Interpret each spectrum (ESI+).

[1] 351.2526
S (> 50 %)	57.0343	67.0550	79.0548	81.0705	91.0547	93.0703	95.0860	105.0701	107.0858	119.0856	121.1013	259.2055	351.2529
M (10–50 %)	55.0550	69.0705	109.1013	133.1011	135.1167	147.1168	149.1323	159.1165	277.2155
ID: The ion is C21H35O4+. CE 27.5.
Peak assignments: 55.0550 C4H7+; 57.0343 C3H5O+; 67.0550 C5H7+; 69.0705 C5H9+; 79.0548 C6H7+; 81.0705 C6H9+; 91.0547 C7H7+; 93.0703 C7H9+; 95.0860 C7H11+; 105.0701 C8H9+; 107.0858 C8H11+; 109.1013 C8H13+; 119.0856 C9H11+; 121.1013 C9H13+; 133.1011 C10H13+; 135.1167 C10H15+; 147.1168 C11H15+; 149.1323 C11H17+; 159.1165 C12H15+; 259.2055 C18H27O+ loss of C3H8O3; 277.2155 C18H29O2+ loss of C3H6O2; 351.2529 C21H35O4+ (precursor)

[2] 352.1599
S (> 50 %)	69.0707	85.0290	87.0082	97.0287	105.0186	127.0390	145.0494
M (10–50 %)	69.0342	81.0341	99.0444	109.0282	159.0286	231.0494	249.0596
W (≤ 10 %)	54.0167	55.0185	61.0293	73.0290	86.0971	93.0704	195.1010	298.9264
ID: C14H26NO9+; most likely C14H22O9 as [M+NH4]+. No structure assigned. CE 27.5.
Ranked candidates for C14H22O9 [M+NH4]+: 10% CC(C)=CCOC1OC(COC(=O)CC(=O)O)C(O)C(O)C1O (in silico); 4% C=CC(C)(C)OC1OC(COC(=O)CC(=O)O)C(O)C(O)C1O (in silico); 86% none of these
Peak assignments: 55.0185 C3H3O+; 61.0293 C2H5O2+; 69.0342 C4H5O+; 69.0707 C5H9+; 73.0290 C3H5O2+; 81.0341 C5H5O+; 85.0290 C4H5O2+; 87.0082 C3H3O3+; 93.0704 C7H9+; 97.0287 C5H5O2+; 99.0444 C5H7O2+; 105.0186 C3H5O4+; 109.0282 C6H5O2+; 127.0390 C6H7O3+; 145.0494 C6H9O4+; 159.0286 C6H7O5+; 195.1010 C11H15O3+

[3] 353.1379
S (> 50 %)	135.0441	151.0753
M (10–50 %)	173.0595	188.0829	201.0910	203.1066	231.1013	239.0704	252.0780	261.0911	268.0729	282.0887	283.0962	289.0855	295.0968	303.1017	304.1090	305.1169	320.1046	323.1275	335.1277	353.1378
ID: The ion is C21H21O5+. CE 27.5.
Peak assignments: 135.0441 C8H7O2+; 151.0753 C9H11O2+; 173.0595 C11H9O2+; 188.0829 C12H12O2+•; 201.0910 C13H13O2+; 203.1066 C13H15O2+; 231.1013 C14H15O3+; 239.0704 C15H11O3+; 252.0780 C16H12O3+•; 261.0911 C18H13O2+ loss of C3H8O3; 268.0729 C16H12O4+•; 282.0887 C17H14O4+•; 283.0962 C17H15O4+ loss of C4H6O; 289.0855 C19H13O3+ loss of C2H8O2; 295.0968 C18H15O4+ loss of C3H6O; 303.1017 C20H15O3+ loss of CH6O2; 304.1090 C20H16O3+•; 305.1169 C20H17O3+ loss of CH4O2; 320.1046 C20H16O4+•; 323.1275 C20H19O4+ loss of CH2O; 335.1277 C21H19O4+ loss of H2O; 353.1378 C21H21O5+ (precursor)

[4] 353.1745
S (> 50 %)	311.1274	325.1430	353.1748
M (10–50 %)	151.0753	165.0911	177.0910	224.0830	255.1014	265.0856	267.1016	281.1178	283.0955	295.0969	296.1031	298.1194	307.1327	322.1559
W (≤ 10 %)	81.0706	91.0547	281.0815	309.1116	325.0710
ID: Best ion formula, uncertain: C22H25O4+. CE 27.5.
Peak assignments: 81.0706 C6H9+; 91.0547 C7H7+; 151.0753 C9H11O2+; 165.0911 C10H13O2+; 177.0910 C11H13O2+; 224.0830 C15H12O2+•; 255.1014 C16H15O3+ loss of C6H10O; 265.0856 C17H13O3+ loss of C5H12O; 267.1016 C17H15O3+ loss of C5H10O; 281.0815 C17H13O4+ loss of C5H12; 281.1178 C18H17O3+ loss of C4H8O; 295.0969 C18H15O4+ loss of C4H10; 298.1194 C18H18O4+•; 307.1327 C20H19O3+ loss of C2H6O; 309.1116 C19H17O4+ loss of C3H8; 311.1274 C19H19O4+ loss of C3H6; 322.1559 C21H22O3+•; 325.1430 C20H21O4+ loss of C2H4; 353.1748 C22H25O4+ (precursor)

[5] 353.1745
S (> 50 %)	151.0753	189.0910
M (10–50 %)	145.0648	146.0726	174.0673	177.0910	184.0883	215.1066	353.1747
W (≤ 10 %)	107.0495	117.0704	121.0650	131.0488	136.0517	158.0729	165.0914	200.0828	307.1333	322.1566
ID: The ion is C22H25O4+. CE 27.5.
Peak assignments: 107.0495 C7H7O+; 117.0704 C9H9+; 121.0650 C8H9O+; 131.0488 C9H7O+; 145.0648 C10H9O+; 146.0726 C10H10O+•; 151.0753 C9H11O2+; 165.0914 C10H13O2+; 174.0673 C11H10O2+•; 177.0910 C11H13O2+; 184.0883 C13H12O+•; 189.0910 C12H13O2+; 215.1066 C14H15O2+; 307.1333 C20H19O3+ loss of C2H6O; 353.1747 C22H25O4+ (precursor)

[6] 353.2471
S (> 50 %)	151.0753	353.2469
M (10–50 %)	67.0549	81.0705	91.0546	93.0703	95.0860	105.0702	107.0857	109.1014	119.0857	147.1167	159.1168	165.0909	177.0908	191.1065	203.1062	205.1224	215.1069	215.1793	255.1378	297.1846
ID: The ion is C24H33O2+. CE 27.5.
Peak assignments: 67.0549 C5H7+; 81.0705 C6H9+; 91.0546 C7H7+; 93.0703 C7H9+; 95.0860 C7H11+; 105.0702 C8H9+; 107.0857 C8H11+; 109.1014 C8H13+; 119.0857 C9H11+; 147.1167 C11H15+; 151.0753 C9H11O2+; 159.1168 C12H15+; 165.0909 C10H13O2+; 177.0908 C11H13O2+; 191.1065 C12H15O2+; 203.1062 C13H15O2+; 205.1224 C13H17O2+; 215.1069 C14H15O2+; 215.1793 C16H23+; 255.1378 C17H19O2+ loss of C7H14; 297.1846 C20H25O2+ loss of C4H8; 353.2469 C24H33O2+ (precursor)

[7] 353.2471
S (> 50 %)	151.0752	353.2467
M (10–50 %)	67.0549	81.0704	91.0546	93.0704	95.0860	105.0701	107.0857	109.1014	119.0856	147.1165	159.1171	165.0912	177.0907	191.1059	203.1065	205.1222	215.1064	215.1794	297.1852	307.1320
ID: The ion is C24H33O2+. CE 27.5.
Peak assignments: 67.0549 C5H7+; 81.0704 C6H9+; 91.0546 C7H7+; 93.0704 C7H9+; 95.0860 C7H11+; 105.0701 C8H9+; 107.0857 C8H11+; 109.1014 C8H13+; 119.0856 C9H11+; 147.1165 C11H15+; 151.0752 C9H11O2+; 159.1171 C12H15+; 165.0912 C10H13O2+; 177.0907 C11H13O2+; 191.1059 C12H15O2+; 203.1065 C13H15O2+; 205.1222 C13H17O2+; 215.1064 C14H15O2+; 215.1794 C16H23+; 297.1852 C20H25O2+ loss of C4H8; 353.2467 C24H33O2+ (precursor)

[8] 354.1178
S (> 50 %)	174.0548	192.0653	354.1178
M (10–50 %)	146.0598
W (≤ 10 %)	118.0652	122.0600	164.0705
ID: The ion is C16H20NO8+. CE 27.5.
Peak assignments: 118.0652 C8H8N+; 122.0600 C7H8NO+; 146.0598 C9H8NO+; 164.0705 C9H10NO2+; 174.0548 C10H8NO2+; 192.0653 C10H10NO3+; 354.1178 C16H20NO8+ (precursor)

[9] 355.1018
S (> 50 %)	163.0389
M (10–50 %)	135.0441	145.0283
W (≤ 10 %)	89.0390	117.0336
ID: Neutral formula C16H18O9 ([M+H]+); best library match Chlorogenic Acid, SMILES O=C(C=Cc1ccc(O)c(O)c1)OC1CC(O)(C(=O)O)CC(O)C1O. The spectrum does not separate it from Cryptochlorogenic acid (O=C(C=Cc1ccc(O)c(O)c1)OC1C(O)CC(O)(C(=O)O)CC1O). CE 27.5.
Peak assignments: 89.0390 C7H5+; 117.0336 C8H5O+; 135.0441 C8H7O2+; 145.0283 C9H5O2+; 163.0389 C9H7O3+

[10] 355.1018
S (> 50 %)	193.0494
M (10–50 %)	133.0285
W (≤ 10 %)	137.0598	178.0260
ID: [M+H]+ of Scopolin (C16H18O9); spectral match. COc1cc2ccc(=O)oc2cc1OC1OC(CO)C(O)C(O)C1O Stereochemistry is not determined. CE 27.5.
Peak assignments: 133.0285 C8H5O2+; 137.0598 C8H9O2+; 193.0494 C10H9O4+

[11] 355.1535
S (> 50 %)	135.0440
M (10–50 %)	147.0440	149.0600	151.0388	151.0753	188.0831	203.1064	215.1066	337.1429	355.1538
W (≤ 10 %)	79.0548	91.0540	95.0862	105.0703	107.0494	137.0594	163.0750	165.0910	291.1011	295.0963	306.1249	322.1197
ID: The ion is C21H23O5+. CE 27.5.
Peak assignments: 79.0548 C6H7+; 91.0540 C7H7+; 95.0862 C7H11+; 105.0703 C8H9+; 107.0494 C7H7O+; 135.0440 C8H7O2+; 137.0594 C8H9O2+; 147.0440 C9H7O2+; 149.0600 C9H9O2+; 151.0388 C8H7O3+; 151.0753 C9H11O2+; 163.0750 C10H11O2+; 165.0910 C10H13O2+; 188.0831 C12H12O2+•; 203.1064 C13H15O2+; 215.1066 C14H15O2+; 291.1011 C19H15O3+ loss of C2H8O2; 295.0963 C18H15O4+ loss of C3H8O; 337.1429 C21H21O4+ loss of H2O; 355.1538 C21H23O5+ (precursor)

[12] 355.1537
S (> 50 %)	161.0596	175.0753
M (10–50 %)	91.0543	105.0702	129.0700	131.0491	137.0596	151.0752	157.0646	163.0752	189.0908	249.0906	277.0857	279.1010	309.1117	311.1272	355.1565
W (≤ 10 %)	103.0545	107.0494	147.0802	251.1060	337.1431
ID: The ion is C21H23O5+. CE 27.5.
Peak assignments: 91.0543 C7H7+; 103.0545 C8H7+; 105.0702 C8H9+; 107.0494 C7H7O+; 129.0700 C10H9+; 131.0491 C9H7O+; 137.0596 C8H9O2+; 147.0802 C10H11O+; 151.0752 C9H11O2+; 157.0646 C11H9O+; 161.0596 C10H9O2+; 163.0752 C10H11O2+; 175.0753 C11H11O2+; 189.0908 C12H13O2+; 249.0906 C17H13O2+; 251.1060 C17H15O2+; 277.0857 C18H13O3+ loss of C3H10O2; 279.1010 C18H15O3+ loss of C3H8O2; 309.1117 C19H17O4+ loss of C2H6O; 311.1272 C19H19O4+ loss of C2H4O; 337.1431 C21H21O4+ loss of H2O; 355.1565 C21H23O5+ (precursor)

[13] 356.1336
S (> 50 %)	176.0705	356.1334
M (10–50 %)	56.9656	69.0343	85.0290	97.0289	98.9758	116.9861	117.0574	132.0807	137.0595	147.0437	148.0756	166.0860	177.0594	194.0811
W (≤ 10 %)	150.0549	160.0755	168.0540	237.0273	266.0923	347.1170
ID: The ion is C16H22NO8+. CE 27.5.
Peak assignments: 69.0343 C4H5O+; 85.0290 C4H5O2+; 97.0289 C5H5O2+; 117.0574 C8H7N+•; 132.0807 C9H10N+; 137.0595 C8H9O2+; 147.0437 C9H7O2+; 148.0756 C9H10NO+; 150.0549 C8H8NO2+; 160.0755 C10H10NO+; 166.0860 C9H12NO2+; 176.0705 C10H10NO2+; 194.0811 C10H12NO3+; 237.0273 C10H7NO6+•; 356.1334 C16H22NO8+ (precursor)

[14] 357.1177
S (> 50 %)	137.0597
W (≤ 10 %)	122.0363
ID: The ion is C16H21O9+. CE 27.5.
Peak assignments: 137.0597 C8H9O2+

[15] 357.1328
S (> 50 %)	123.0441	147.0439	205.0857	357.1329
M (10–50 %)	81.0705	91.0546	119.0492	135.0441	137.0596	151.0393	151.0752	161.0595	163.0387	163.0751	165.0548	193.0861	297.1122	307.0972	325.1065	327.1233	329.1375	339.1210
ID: The ion is C20H21O6+. CE 27.5.
Peak assignments: 81.0705 C6H9+; 91.0546 C7H7+; 119.0492 C8H7O+; 123.0441 C7H7O2+; 135.0441 C8H7O2+; 137.0596 C8H9O2+; 147.0439 C9H7O2+; 151.0393 C8H7O3+; 151.0752 C9H11O2+; 161.0595 C10H9O2+; 163.0387 C9H7O3+; 163.0751 C10H11O2+; 165.0548 C9H9O3+; 193.0861 C11H13O3+; 205.0857 C12H13O3+; 297.1122 C18H17O4+ loss of C2H4O2; 307.0972 C19H15O4+ loss of CH6O2; 325.1065 C19H17O5+ loss of CH4O; 327.1233 C19H19O5+ loss of CH2O; 329.1375 C19H21O5+ loss of CO; 357.1329 C20H21O6+ (precursor)

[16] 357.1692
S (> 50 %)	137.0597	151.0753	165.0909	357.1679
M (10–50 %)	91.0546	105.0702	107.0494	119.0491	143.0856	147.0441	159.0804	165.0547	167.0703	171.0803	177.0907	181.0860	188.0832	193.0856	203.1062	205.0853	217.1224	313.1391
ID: The ion is C21H25O5+. CE 27.5.
Peak assignments: 91.0546 C7H7+; 105.0702 C8H9+; 107.0494 C7H7O+; 119.0491 C8H7O+; 137.0597 C8H9O2+; 143.0856 C11H11+; 147.0441 C9H7O2+; 151.0753 C9H11O2+; 159.0804 C11H11O+; 165.0547 C9H9O3+; 165.0909 C10H13O2+; 167.0703 C9H11O3+; 171.0803 C12H11O+; 177.0907 C11H13O2+; 181.0860 C10H13O3+; 188.0832 C12H12O2+•; 193.0856 C11H13O3+; 203.1062 C13H15O2+; 205.0853 C12H13O3+; 217.1224 C14H17O2+; 357.1679 C21H25O5+ (precursor)

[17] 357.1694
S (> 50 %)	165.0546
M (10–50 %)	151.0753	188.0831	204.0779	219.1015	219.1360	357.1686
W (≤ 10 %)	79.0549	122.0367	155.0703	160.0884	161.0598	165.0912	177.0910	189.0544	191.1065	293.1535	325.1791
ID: C21H25O5+; most likely C21H24O5 as [M+H]+. No structure assigned. CE 27.5.
Peak assignments: 79.0549 C6H7+; 151.0753 C9H11O2+; 155.0703 C8H11O3+; 161.0598 C10H9O2+; 165.0546 C9H9O3+; 165.0912 C10H13O2+; 177.0910 C11H13O2+; 188.0831 C12H12O2+•; 189.0544 C11H9O3+; 191.1065 C12H15O2+; 204.0779 C12H12O3+•; 219.1015 C13H15O3+; 293.1535 C20H21O2+ loss of CH2O2 + H2O; 357.1686 C21H25O5+ (precursor)

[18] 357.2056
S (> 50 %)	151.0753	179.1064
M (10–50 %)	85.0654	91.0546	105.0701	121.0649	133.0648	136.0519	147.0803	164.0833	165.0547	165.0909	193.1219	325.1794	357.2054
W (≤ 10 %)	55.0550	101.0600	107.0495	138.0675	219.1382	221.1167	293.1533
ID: The ion is C22H29O4+. CE 27.5.
Peak assignments: 55.0550 C4H7+; 85.0654 C5H9O+; 91.0546 C7H7+; 101.0600 C5H9O2+; 105.0701 C8H9+; 107.0495 C7H7O+; 121.0649 C8H9O+; 133.0648 C9H9O+; 136.0519 C8H8O2+•; 147.0803 C10H11O+; 151.0753 C9H11O2+; 164.0833 C10H12O2+•; 165.0547 C9H9O3+; 165.0909 C10H13O2+; 179.1064 C11H15O2+; 193.1219 C12H17O2+; 219.1382 C14H19O2+; 221.1167 C13H17O3+; 293.1533 C20H21O2+ loss of C2H8O2; 325.1794 C21H25O3+ loss of CH4O; 357.2054 C22H29O4+ (precursor)

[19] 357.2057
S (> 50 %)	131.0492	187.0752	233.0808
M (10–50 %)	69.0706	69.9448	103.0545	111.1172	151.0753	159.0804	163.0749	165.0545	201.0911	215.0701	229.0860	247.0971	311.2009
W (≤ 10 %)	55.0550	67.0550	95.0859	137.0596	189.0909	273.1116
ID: The ion is C22H29O4+. CE 27.5.
Peak assignments: 55.0550 C4H7+; 67.0550 C5H7+; 69.0706 C5H9+; 95.0859 C7H11+; 103.0545 C8H7+; 111.1172 C8H15+; 131.0492 C9H7O+; 137.0596 C8H9O2+; 151.0753 C9H11O2+; 159.0804 C11H11O+; 163.0749 C10H11O2+; 165.0545 C9H9O3+; 187.0752 C12H11O2+; 189.0909 C12H13O2+; 201.0911 C13H13O2+; 215.0701 C13H11O3+; 229.0860 C14H13O3+; 233.0808 C13H13O4+; 247.0971 C14H15O4+; 273.1116 C16H17O4+ loss of C6H12; 311.2009 C21H27O2+ loss of CH2O2

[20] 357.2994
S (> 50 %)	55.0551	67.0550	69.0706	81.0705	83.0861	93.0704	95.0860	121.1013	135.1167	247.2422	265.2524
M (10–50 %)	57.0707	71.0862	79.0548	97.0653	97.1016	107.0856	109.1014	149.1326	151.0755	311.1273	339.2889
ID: MG 18:1, C21H40O4, [M+H]+ (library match). CE 27.5.
Peak assignments: 55.0551 C4H7+; 57.0707 C4H9+; 67.0550 C5H7+; 69.0706 C5H9+; 71.0862 C5H11+; 79.0548 C6H7+; 81.0705 C6H9+; 83.0861 C6H11+; 93.0704 C7H9+; 95.0860 C7H11+; 97.0653 C6H9O+; 97.1016 C7H13+; 107.0856 C8H11+; 109.1014 C8H13+; 121.1013 C9H13+; 135.1167 C10H15+; 149.1326 C11H17+; 247.2422 C18H31+; 265.2524 C18H33O+ loss of C3H8O3; 339.2889 C21H39O3+ loss of H2O

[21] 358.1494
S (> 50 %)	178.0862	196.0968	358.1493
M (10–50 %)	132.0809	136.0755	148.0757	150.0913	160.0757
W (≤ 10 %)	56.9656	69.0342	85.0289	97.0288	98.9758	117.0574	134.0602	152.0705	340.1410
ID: The ion is C16H24NO8+. CE 27.5.
Peak assignments: 69.0342 C4H5O+; 85.0289 C4H5O2+; 97.0288 C5H5O2+; 132.0809 C9H10N+; 134.0602 C8H8NO+; 136.0755 C8H10NO+; 148.0757 C9H10NO+; 150.0913 C9H12NO+; 152.0705 C8H10NO2+; 160.0757 C10H10NO+; 178.0862 C10H12NO2+; 196.0968 C10H14NO3+; 358.1493 C16H24NO8+ (precursor)

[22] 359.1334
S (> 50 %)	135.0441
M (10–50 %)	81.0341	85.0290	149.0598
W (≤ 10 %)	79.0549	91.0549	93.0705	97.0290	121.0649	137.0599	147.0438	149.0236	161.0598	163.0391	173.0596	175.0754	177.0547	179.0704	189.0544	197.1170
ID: C16H23O9+; most likely C16H22O9 as [M+H]+. No structure assigned. CE 27.5.
Ranked candidates for C16H22O9 [M+H]+: 50% OCC(COC1OC(CO)C(O)C(O)C1O)c1ccc2c(c1)OCO2; 50% none of these
Peak assignments: 79.0549 C6H7+; 81.0341 C5H5O+; 85.0290 C4H5O2+; 91.0549 C7H7+; 93.0705 C7H9+; 97.0290 C5H5O2+; 121.0649 C8H9O+; 135.0441 C8H7O2+; 137.0599 C8H9O2+; 147.0438 C9H7O2+; 149.0236 C8H5O3+; 149.0598 C9H9O2+; 161.0598 C10H9O2+; 163.0391 C9H7O3+; 173.0596 C11H9O2+; 175.0754 C11H11O2+; 177.0547 C10H9O3+; 179.0704 C10H11O3+; 189.0544 C11H9O3+; 197.1170 C11H17O3+

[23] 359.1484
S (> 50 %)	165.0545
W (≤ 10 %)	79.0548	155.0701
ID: C20H23O6+; most likely C20H22O6 as [M+H]+. No structure assigned. CE 27.5.
Ranked candidates for C20H22O6 [M+H]+: 29% 1,3-bis(3,4-dimethoxyphenyl)-2-methylpropane-1,3-dione, COc1ccc(C(=O)C(C)C(=O)c2ccc(OC)c(OC)c2)cc1OC; 5% 1,4-bis(3,4-dimethoxyphenyl)butane-1,4-dione, COc1ccc(C(=O)CCC(=O)c2ccc(OC)c(OC)c2)cc1OC; 5% COc1ccc(CC=COC(=O)c2ccc(OC)c(OC)c2)cc1OC (in silico); 61% none of these
Peak assignments: 79.0548 C6H7+; 155.0701 C8H11O3+; 165.0545 C9H9O3+

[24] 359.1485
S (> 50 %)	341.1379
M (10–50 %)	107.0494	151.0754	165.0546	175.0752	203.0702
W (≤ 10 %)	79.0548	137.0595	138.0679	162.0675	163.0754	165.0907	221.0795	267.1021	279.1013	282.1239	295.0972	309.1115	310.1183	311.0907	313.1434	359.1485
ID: C20H23O6+; most likely C20H22O6 as [M+H]+. No structure assigned. CE 27.5.
Peak assignments: 79.0548 C6H7+; 107.0494 C7H7O+; 137.0595 C8H9O2+; 151.0754 C9H11O2+; 163.0754 C10H11O2+; 165.0546 C9H9O3+; 165.0907 C10H13O2+; 175.0752 C11H11O2+; 203.0702 C12H11O3+; 267.1021 C17H15O3+ loss of C3H8O3; 279.1013 C18H15O3+ loss of C2H8O3; 295.0972 C18H15O4+ loss of C2H8O2; 309.1115 C19H17O4+ loss of CH6O2; 311.0907 C18H15O5+ loss of C2H8O; 313.1434 C19H21O4+ loss of CH2O2; 341.1379 C20H21O5+ loss of H2O; 359.1485 C20H23O6+ (precursor)

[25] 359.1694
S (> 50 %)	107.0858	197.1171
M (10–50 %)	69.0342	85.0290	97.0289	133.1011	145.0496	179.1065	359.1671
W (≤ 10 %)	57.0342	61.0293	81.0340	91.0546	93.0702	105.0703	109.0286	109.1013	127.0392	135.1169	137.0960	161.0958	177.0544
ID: C17H27O8+; most likely C17H26O8 as [M+H]+. No structure assigned. CE 27.5.
Ranked candidates for C17H26O8 [M+H]+: 38% CC1(C)CC(OC2OC(CO)C(O)C(O)C2O)CC2(C)OC(=O)C=C12; 62% none of these
Peak assignments: 57.0342 C3H5O+; 61.0293 C2H5O2+; 69.0342 C4H5O+; 81.0340 C5H5O+; 85.0290 C4H5O2+; 91.0546 C7H7+; 93.0702 C7H9+; 97.0289 C5H5O2+; 105.0703 C8H9+; 107.0858 C8H11+; 109.0286 C6H5O2+; 109.1013 C8H13+; 127.0392 C6H7O3+; 133.1011 C10H13+; 135.1169 C10H15+; 137.0960 C9H13O+; 145.0496 C6H9O4+; 161.0958 C11H13O+; 177.0544 C10H9O3+; 179.1065 C11H15O2+; 197.1171 C11H17O3+; 359.1671 C17H27O8+ (precursor)

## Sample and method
Organism listed for the study: Cinnamomum camphora
Instrument: Q Exactive
Data set: Reference metabolome of Cinnamomum camphora, several tissues, redundant spectra removed
